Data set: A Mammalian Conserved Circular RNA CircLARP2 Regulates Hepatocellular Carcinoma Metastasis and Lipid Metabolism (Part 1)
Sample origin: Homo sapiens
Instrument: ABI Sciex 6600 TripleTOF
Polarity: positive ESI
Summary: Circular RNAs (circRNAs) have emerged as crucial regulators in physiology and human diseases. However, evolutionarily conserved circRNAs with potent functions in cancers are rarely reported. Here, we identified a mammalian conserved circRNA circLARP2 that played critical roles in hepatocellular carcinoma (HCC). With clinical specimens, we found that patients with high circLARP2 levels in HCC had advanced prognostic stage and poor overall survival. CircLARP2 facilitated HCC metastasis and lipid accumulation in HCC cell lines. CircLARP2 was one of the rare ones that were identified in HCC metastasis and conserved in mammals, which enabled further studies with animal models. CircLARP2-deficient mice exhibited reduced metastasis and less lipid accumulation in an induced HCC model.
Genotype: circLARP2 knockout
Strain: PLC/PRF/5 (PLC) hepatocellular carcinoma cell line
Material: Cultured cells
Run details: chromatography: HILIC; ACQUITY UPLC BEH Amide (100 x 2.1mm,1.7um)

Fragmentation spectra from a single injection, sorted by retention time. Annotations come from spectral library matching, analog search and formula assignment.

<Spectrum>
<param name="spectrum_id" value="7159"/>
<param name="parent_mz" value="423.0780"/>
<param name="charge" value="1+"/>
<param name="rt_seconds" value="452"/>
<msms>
<peak MZ="90.055" y="9.22" ann="C3H8NO2+"/>
<peak MZ="97.026" y="3.57"/>
<peak MZ="98.033" y="4.17"/>
<peak MZ="114.067" y="14.45"/>
<peak MZ="132.076" y="4.00" ann="C4H10N3O2+"/>
<peak MZ="194.032" y="6.07"/>
<peak MZ="195.013" y="4.69"/>
<peak MZ="212.042" y="100.00"/>
</msms>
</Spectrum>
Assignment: Composition C8H21N6O10P2+; not identified further.

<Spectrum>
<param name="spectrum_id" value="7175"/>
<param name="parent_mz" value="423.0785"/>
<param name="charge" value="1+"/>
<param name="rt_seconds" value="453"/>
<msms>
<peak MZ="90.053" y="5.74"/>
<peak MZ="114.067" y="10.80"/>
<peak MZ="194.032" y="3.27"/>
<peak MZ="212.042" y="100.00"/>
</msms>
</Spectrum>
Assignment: Composition C8H21N6O10P2+; not identified further.

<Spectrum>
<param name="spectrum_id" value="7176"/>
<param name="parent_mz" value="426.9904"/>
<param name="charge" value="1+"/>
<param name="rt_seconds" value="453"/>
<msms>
<peak MZ="70.067" y="6.90"/>
<peak MZ="97.028" y="26.78" ann="C5H5O2+"/>
<peak MZ="114.066" y="10.35"/>
<peak MZ="120.970" y="17.26"/>
<peak MZ="135.020" y="13.81"/>
<peak MZ="136.048" y="13.81"/>
<peak MZ="166.047" y="10.35" ann="C6H9NNaO3+"/>
<peak MZ="184.067" y="17.26"/>
<peak MZ="198.980" y="10.35"/>
<peak MZ="200.931" y="100.00"/>
<peak MZ="206.049" y="10.35"/>
<peak MZ="212.044" y="46.51"/>
<peak MZ="214.991" y="10.35"/>
<peak MZ="216.983" y="29.59"/>
<peak MZ="227.065" y="17.26"/>
<peak MZ="234.989" y="10.35"/>
<peak MZ="249.050" y="56.30"/>
<peak MZ="286.000" y="10.35"/>
<peak MZ="296.954" y="17.26"/>
<peak MZ="314.972" y="10.35"/>
<peak MZ="329.019" y="40.84"/>
<peak MZ="347.019" y="91.85"/>
</msms>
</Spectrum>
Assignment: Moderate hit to Uridine 5'-diphosphate, O=c1ccn(C2OC(COP(=O)(O)OP(=O)(O)O)C(O)C2O)c(=O)[nH]1; C9H14N2O12P2 as [M+Na]+. The formula is firmer than the structure.

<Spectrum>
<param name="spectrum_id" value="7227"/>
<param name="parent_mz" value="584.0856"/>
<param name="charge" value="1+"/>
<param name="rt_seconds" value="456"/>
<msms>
<peak MZ="97.028" y="100.00" ann="C5H5O2+"/>
<peak MZ="176.996" y="4.51"/>
<peak MZ="209.057" y="2.08"/>
<peak MZ="227.071" y="5.21"/>
<peak MZ="274.977" y="12.57"/>
<peak MZ="292.979" y="8.26"/>
<peak MZ="307.037" y="10.94"/>
<peak MZ="405.005" y="49.07"/>
</msms>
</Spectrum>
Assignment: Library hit: Uridine diphosphate glucose; C15H24N2O17P2; [M+NH4]+; O=c1ccn(C2OC(COP(=O)(O)OP(=O)(O)OC3OC(CO)C(O)C(O)C3O)C(O)C2O)c(=O)[nH]1. Isomers are not excluded.

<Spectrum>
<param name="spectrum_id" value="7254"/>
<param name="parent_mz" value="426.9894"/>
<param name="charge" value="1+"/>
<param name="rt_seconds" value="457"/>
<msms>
<peak MZ="97.030" y="18.09" ann="C5H5O2+"/>
<peak MZ="115.036" y="5.78" ann="C3H8NaO3+"/>
<peak MZ="119.008" y="8.67" ann="C2H3N2O4+"/>
<peak MZ="120.966" y="14.44"/>
<peak MZ="136.043" y="11.55"/>
<peak MZ="136.054" y="11.55"/>
<peak MZ="166.049" y="5.78" ann="C8H8NO3+"/>
<peak MZ="184.061" y="8.67" ann="C8H10NO4+"/>
<peak MZ="198.972" y="5.78"/>
<peak MZ="200.931" y="100.00"/>
<peak MZ="206.037" y="8.67"/>
<peak MZ="214.046" y="5.78"/>
<peak MZ="214.985" y="5.78"/>
<peak MZ="216.014" y="11.55"/>
<peak MZ="216.992" y="15.14"/>
<peak MZ="234.995" y="11.55"/>
<peak MZ="235.012" y="8.67"/>
<peak MZ="249.048" y="50.20"/>
<peak MZ="286.013" y="14.44"/>
<peak MZ="296.947" y="11.55"/>
<peak MZ="329.016" y="17.26" ann="C9H11N2NaO8P+ (H3PO4 lost)"/>
<peak MZ="347.020" y="76.07"/>
</msms>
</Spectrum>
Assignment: [M+Na]+ of Uridine 5'-diphosphate (C9H14N2O12P2); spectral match. O=c1ccn(C2OC(COP(=O)(O)OP(=O)(O)O)C(O)C2O)c(=O)[nH]1

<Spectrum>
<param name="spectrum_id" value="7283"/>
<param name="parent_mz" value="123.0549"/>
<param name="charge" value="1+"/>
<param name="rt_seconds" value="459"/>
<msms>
<peak MZ="41.027" y="5.24"/>
<peak MZ="41.042" y="5.24"/>
<peak MZ="42.037" y="15.73"/>
<peak MZ="53.038" y="10.49"/>
<peak MZ="77.033" y="5.24"/>
<peak MZ="78.033" y="41.06" ann="C5H4N+ (CH3NO lost)"/>
<peak MZ="79.045" y="5.24"/>
<peak MZ="80.052" y="100.00"/>
<peak MZ="96.047" y="5.24"/>
</msms>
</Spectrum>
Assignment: Putatively Nicotinamide (C6H6N2O, [M+H]+): NC(=O)c1cccnc1 Isomers are not excluded.

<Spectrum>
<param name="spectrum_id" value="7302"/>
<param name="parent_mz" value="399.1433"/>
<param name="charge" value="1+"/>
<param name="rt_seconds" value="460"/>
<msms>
<peak MZ="56.051" y="5.10" ann="C3H6N+"/>
<peak MZ="69.035" y="2.55" ann="C4H5O+"/>
<peak MZ="74.019" y="2.55"/>
<peak MZ="74.053" y="2.55"/>
<peak MZ="77.002" y="2.55"/>
<peak MZ="87.048" y="2.55"/>
<peak MZ="97.027" y="40.38"/>
<peak MZ="102.053" y="47.49"/>
<peak MZ="103.016" y="2.55"/>
<peak MZ="110.075" y="2.55"/>
<peak MZ="136.063" y="100.00" ann="C5H6N5+ protonated adenine"/>
<peak MZ="136.092" y="2.55"/>
<peak MZ="145.027" y="7.65"/>
<peak MZ="190.075" y="2.55"/>
<peak MZ="232.087" y="2.55"/>
<peak MZ="250.094" y="89.45" ann="C10H12N5O3+ (C5H11NO2S lost)"/>
<peak MZ="264.094" y="5.10" ann="C11H14N5OS+ (C4H9NO4 lost)"/>
<peak MZ="298.101" y="7.65"/>
</msms>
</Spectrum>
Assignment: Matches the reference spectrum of S-adenosyl-L-methionine. Formula C15H22N6O5S, ion [M+H]+, structure C1(O)C(C[S+](C)CCC(N)C(=O)[O-])OC(n2cnc3c(N)ncnc32)C1O. Stereochemistry is not determined.

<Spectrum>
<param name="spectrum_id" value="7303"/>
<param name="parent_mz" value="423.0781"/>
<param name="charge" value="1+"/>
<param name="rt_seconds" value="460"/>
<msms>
<peak MZ="90.055" y="10.57" ann="C3H8NO2+"/>
<peak MZ="97.027" y="3.07"/>
<peak MZ="114.064" y="25.12"/>
<peak MZ="132.073" y="3.29"/>
<peak MZ="167.023" y="2.50"/>
<peak MZ="194.036" y="5.48"/>
<peak MZ="195.016" y="8.08"/>
<peak MZ="212.046" y="100.00"/>
</msms>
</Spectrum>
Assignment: Composition C8H21N6O10P2+; not identified further.

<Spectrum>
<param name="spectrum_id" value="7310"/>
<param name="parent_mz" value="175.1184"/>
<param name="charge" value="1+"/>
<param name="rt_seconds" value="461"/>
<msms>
<peak MZ="43.053" y="3.04"/>
<peak MZ="60.054" y="12.15"/>
<peak MZ="70.066" y="100.00" ann="C4H8N+ (C2H7N3O2 lost)"/>
<peak MZ="71.044" y="3.04"/>
<peak MZ="72.083" y="6.07"/>
<peak MZ="82.975" y="3.04"/>
<peak MZ="84.084" y="3.04"/>
<peak MZ="98.058" y="3.04"/>
<peak MZ="100.988" y="3.04"/>
<peak MZ="116.074" y="6.07"/>
<peak MZ="130.094" y="6.07"/>
</msms>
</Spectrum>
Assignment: C6H14N4O2, seen as [M+H]+. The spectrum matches Arginine, N=C(N)NCCCC(N)C(=O)O (MSI level 2).

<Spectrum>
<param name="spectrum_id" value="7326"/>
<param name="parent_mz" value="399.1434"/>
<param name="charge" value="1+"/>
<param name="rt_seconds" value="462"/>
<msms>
<peak MZ="56.049" y="19.76" ann="C3H6N+"/>
<peak MZ="74.025" y="6.95"/>
<peak MZ="74.054" y="3.47"/>
<peak MZ="75.027" y="3.47"/>
<peak MZ="84.042" y="3.47"/>
<peak MZ="97.030" y="64.01" ann="C5H5O2+"/>
<peak MZ="102.056" y="20.26" ann="C4H8NO2+"/>
<peak MZ="119.041" y="3.47"/>
<peak MZ="129.054" y="3.47"/>
<peak MZ="136.063" y="100.00" ann="C5H6N5+ protonated adenine"/>
<peak MZ="145.029" y="10.42"/>
<peak MZ="150.071" y="3.47"/>
<peak MZ="163.032" y="3.47"/>
<peak MZ="249.310" y="3.47"/>
<peak MZ="250.096" y="94.63" ann="C7H16N5O3S+ (C8H7NO2 lost)"/>
<peak MZ="264.073" y="3.47"/>
<peak MZ="298.086" y="13.89"/>
<peak MZ="298.115" y="3.47"/>
</msms>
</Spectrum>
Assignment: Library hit: S-adenosyl-L-methionine; C15H22N6O5S; [M+H]+; c1nc2c(N)ncnc2n1C1OC(C[S+](C)CCC(N)C(=O)[O-])C(O)C1O.

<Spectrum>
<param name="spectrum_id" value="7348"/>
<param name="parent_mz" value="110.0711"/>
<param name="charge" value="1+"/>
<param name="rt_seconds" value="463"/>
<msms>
<peak MZ="54.038" y="15.61"/>
<peak MZ="56.051" y="100.00" ann="C3H6N+ (C2H2N2 lost)"/>
<peak MZ="66.039" y="46.85"/>
<peak MZ="81.044" y="46.85" ann="C4H5N2+ (CH3N lost)"/>
<peak MZ="81.054" y="15.61"/>
<peak MZ="82.058" y="62.45"/>
<peak MZ="83.064" y="62.45"/>
<peak MZ="93.046" y="62.45" ann="C5H5N2+ (NH3 lost)"/>
</msms>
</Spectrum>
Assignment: Composition C5H8N3+; not identified further. Possibly formed in the source.

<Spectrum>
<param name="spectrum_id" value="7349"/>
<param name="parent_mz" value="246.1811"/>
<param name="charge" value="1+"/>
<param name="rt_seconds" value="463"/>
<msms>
<peak MZ="60.080" y="91.65" ann="C3H10N+ (C8H14N2O3 lost)"/>
<peak MZ="70.066" y="20.04" ann="C4H8N+ (C7H16N2O3 lost)"/>
<peak MZ="72.078" y="10.02"/>
<peak MZ="84.080" y="100.00" ann="C5H10N+ (C6H14N2O3 lost)"/>
<peak MZ="85.026" y="10.02"/>
<peak MZ="85.069" y="10.02"/>
<peak MZ="86.097" y="20.04" ann="C5H12N+ (C6H12N2O3 lost)"/>
<peak MZ="87.053" y="10.02"/>
<peak MZ="98.988" y="10.02"/>
<peak MZ="100.071" y="10.02"/>
<peak MZ="102.088" y="30.08"/>
<peak MZ="109.048" y="10.02"/>
<peak MZ="112.034" y="10.02"/>
<peak MZ="116.067" y="10.02"/>
<peak MZ="130.086" y="81.64" ann="C6H12NO2+ (C5H12N2O lost)"/>
<peak MZ="141.099" y="40.09"/>
<peak MZ="144.137" y="10.02" ann="C8H18NO+ (C3H6N2O2 lost)"/>
<peak MZ="167.998" y="10.02"/>
<peak MZ="187.103" y="20.04"/>
<peak MZ="187.110" y="10.02"/>
<peak MZ="187.122" y="20.04"/>
</msms>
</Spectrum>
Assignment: Composition C11H24N3O3+; not identified further.
Possible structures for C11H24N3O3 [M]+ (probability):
  C[N+](C)(C)CC(=O)NCCCCC(N)C(=O)O, p=28%
  C[N+](C)(C)CC(=O)NC(CCCCN)C(=O)O (in silico), p=7%
  other, p=65%

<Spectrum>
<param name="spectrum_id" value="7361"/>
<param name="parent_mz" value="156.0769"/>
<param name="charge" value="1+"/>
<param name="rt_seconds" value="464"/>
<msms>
<peak MZ="56.052" y="20.42"/>
<peak MZ="66.033" y="5.93" ann="C4H4N+ (C2H6N2O2 lost)"/>
<peak MZ="68.047" y="7.76"/>
<peak MZ="81.044" y="13.94" ann="C4H5N2+ (C2H5NO2 lost)"/>
<peak MZ="82.054" y="26.03"/>
<peak MZ="83.062" y="79.98" ann="C4H7N2+ (C2H3NO2 lost)"/>
<peak MZ="93.049" y="54.98"/>
<peak MZ="95.063" y="18.21"/>
<peak MZ="110.072" y="100.00" ann="C5H8N3+ histidine immonium"/>
<peak MZ="111.054" y="2.10"/>
</msms>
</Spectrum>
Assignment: C6H9N3O2, seen as [M+H]+. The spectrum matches histidine, NC(Cc1cnc[nH]1)C(=O)O (MSI level 2). Regioisomers cannot be ruled out by MS2.

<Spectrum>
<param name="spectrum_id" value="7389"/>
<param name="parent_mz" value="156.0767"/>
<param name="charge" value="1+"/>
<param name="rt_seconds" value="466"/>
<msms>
<peak MZ="56.050" y="20.45" ann="C3H6N+ (C3H4N2O2 lost)"/>
<peak MZ="66.032" y="4.03" ann="C4H4N+ (C2H6N2O2 lost)"/>
<peak MZ="68.047" y="5.10"/>
<peak MZ="81.040" y="11.42"/>
<peak MZ="82.054" y="18.66"/>
<peak MZ="83.059" y="86.87" ann="C4H7N2+ (C2H3NO2 lost)"/>
<peak MZ="93.044" y="50.63" ann="C5H5N2+ (CH5NO2 lost)"/>
<peak MZ="95.059" y="14.33" ann="C5H7N2+ (CH3NO2 lost)"/>
<peak MZ="110.069" y="100.00"/>
</msms>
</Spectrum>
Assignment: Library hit: histidine; C6H9N3O2; [M+H]+; NC(Cc1cnc[nH]1)C(=O)O.

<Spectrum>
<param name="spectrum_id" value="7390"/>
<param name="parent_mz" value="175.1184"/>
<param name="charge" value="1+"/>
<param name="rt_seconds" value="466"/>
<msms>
<peak MZ="42.031" y="2.12"/>
<peak MZ="43.026" y="4.24"/>
<peak MZ="43.052" y="4.24"/>
<peak MZ="60.056" y="13.18"/>
<peak MZ="70.068" y="100.00"/>
<peak MZ="71.053" y="2.12"/>
<peak MZ="72.082" y="4.24" ann="C4H10N+ (C2H5N3O2 lost)"/>
<peak MZ="82.053" y="2.12"/>
<peak MZ="83.063" y="4.24"/>
<peak MZ="84.080" y="4.24"/>
<peak MZ="93.045" y="2.12"/>
<peak MZ="95.058" y="4.24"/>
<peak MZ="97.073" y="2.12"/>
<peak MZ="110.072" y="6.37"/>
<peak MZ="116.069" y="4.24"/>
<peak MZ="130.068" y="4.24"/>
<peak MZ="130.097" y="8.48" ann="C5H12N3O+ (CH3NO lost)"/>
<peak MZ="132.047" y="2.12"/>
</msms>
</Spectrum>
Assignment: Neutral formula C6H14N4O2 ([M+H]+); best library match Arginine, SMILES N=C(N)NCCCC(N)C(=O)O.

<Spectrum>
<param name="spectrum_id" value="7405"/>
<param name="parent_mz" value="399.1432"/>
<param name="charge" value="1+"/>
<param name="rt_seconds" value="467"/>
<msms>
<peak MZ="56.049" y="4.94" ann="C3H6N+"/>
<peak MZ="61.010" y="4.94" ann="C2H5S+"/>
<peak MZ="69.032" y="3.29"/>
<peak MZ="74.062" y="3.29" ann="C3H8NO+"/>
<peak MZ="97.027" y="33.94"/>
<peak MZ="102.054" y="35.84" ann="C4H8NO2+"/>
<peak MZ="136.059" y="63.13"/>
<peak MZ="145.027" y="4.94" ann="C9H5O2+"/>
<peak MZ="163.042" y="3.29" ann="C6H11O3S+"/>
<peak MZ="232.077" y="4.94"/>
<peak MZ="250.094" y="100.00" ann="C10H12N5O3+ (C5H11NO2S lost)"/>
<peak MZ="264.087" y="3.29"/>
<peak MZ="298.086" y="4.94"/>
<peak MZ="298.115" y="6.59"/>
</msms>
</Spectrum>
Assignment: [M+H]+, C15H22N6O5S, C[S+](CCC(N)C(=O)[O-])CC1OC(n2cnc3c(N)ncnc32)C(O)C1O, S-adenosyl-L-methionine [level 2] Isomers are not excluded.

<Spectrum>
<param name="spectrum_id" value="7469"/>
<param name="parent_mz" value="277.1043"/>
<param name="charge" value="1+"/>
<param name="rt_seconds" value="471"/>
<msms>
<peak MZ="56.051" y="2.59" ann="C3H6N+"/>
<peak MZ="84.044" y="100.00" ann="C4H6NO+ (C6H11NO6 lost)"/>
<peak MZ="85.029" y="2.91" ann="C4H5O2+ (C6H12N2O5 lost)"/>
<peak MZ="102.055" y="20.30" ann="C4H8NO2+ (C6H9NO5 lost)"/>
<peak MZ="130.048" y="35.13"/>
<peak MZ="148.062" y="11.03" ann="C5H10NO4+ (C5H7NO3 lost)"/>
<peak MZ="168.061" y="8.91"/>
<peak MZ="196.065" y="5.26"/>
<peak MZ="214.068" y="2.99"/>
</msms>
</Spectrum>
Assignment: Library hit: .gamma.-Glutamyl-L-glutamic Acid; C10H16N2O7; [M+H]+; NC(CCC(=O)NC(CCC(=O)O)C(=O)O)C(=O)O. Regioisomers cannot be ruled out by MS2.

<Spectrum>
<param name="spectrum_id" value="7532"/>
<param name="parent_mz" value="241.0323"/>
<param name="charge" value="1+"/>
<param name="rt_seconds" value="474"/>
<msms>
<peak MZ="58.061" y="20.09"/>
<peak MZ="74.007" y="80.37" ann="C2H4NS+ (C4H9NO4S lost)"/>
<peak MZ="74.025" y="100.00"/>
<peak MZ="76.018" y="20.09"/>
<peak MZ="92.015" y="20.09" ann="C2H6NOS+ (C4H7NO3S lost)"/>
<peak MZ="98.974" y="60.30"/>
<peak MZ="120.011" y="80.37" ann="C3H6NO2S+ (C3H7NO2S lost)"/>
<peak MZ="122.025" y="40.19" ann="C6H4NO2+ (H9NO2S2 lost)"/>
<peak MZ="151.979" y="20.09"/>
</msms>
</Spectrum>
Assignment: Level 2: Cystine | C6H12N2O4S2 | [M+H]+ | NC(CSSCC(N)C(=O)O)C(=O)O No standard was run, so an isomer is possible.

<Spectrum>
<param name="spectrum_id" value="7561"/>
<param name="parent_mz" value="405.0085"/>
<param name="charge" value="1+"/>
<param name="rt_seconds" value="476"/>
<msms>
<peak MZ="69.034" y="2.87" ann="C4H5O+"/>
<peak MZ="97.027" y="100.00" ann="C5H5O2+"/>
<peak MZ="113.034" y="3.17" ann="C4H5N2O2+"/>
<peak MZ="178.947" y="2.66" ann="C2N2O6P+"/>
</msms>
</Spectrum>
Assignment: Neutral formula C9H14N2O12P2 ([M+H]+); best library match Uridine 5'-diphosphate, SMILES O=c1ccn(C2OC(COP(=O)(O)OP(=O)(O)O)C(O)C2O)c(=O)[nH]1.

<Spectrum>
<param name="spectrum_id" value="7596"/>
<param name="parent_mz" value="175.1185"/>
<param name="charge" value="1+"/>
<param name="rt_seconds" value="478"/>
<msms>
<peak MZ="43.029" y="2.26"/>
<peak MZ="43.054" y="2.26"/>
<peak MZ="60.055" y="14.56"/>
<peak MZ="70.066" y="100.00" ann="C4H8N+ (C2H7N3O2 lost)"/>
<peak MZ="71.044" y="2.26"/>
<peak MZ="72.077" y="4.51"/>
<peak MZ="88.075" y="3.39"/>
<peak MZ="116.069" y="5.64"/>
<peak MZ="130.089" y="2.26"/>
<peak MZ="130.102" y="3.39"/>
</msms>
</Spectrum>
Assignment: Level 2: Arginine | C6H14N4O2 | [M+H]+ | N=C(N)NCCCC(N)C(=O)O
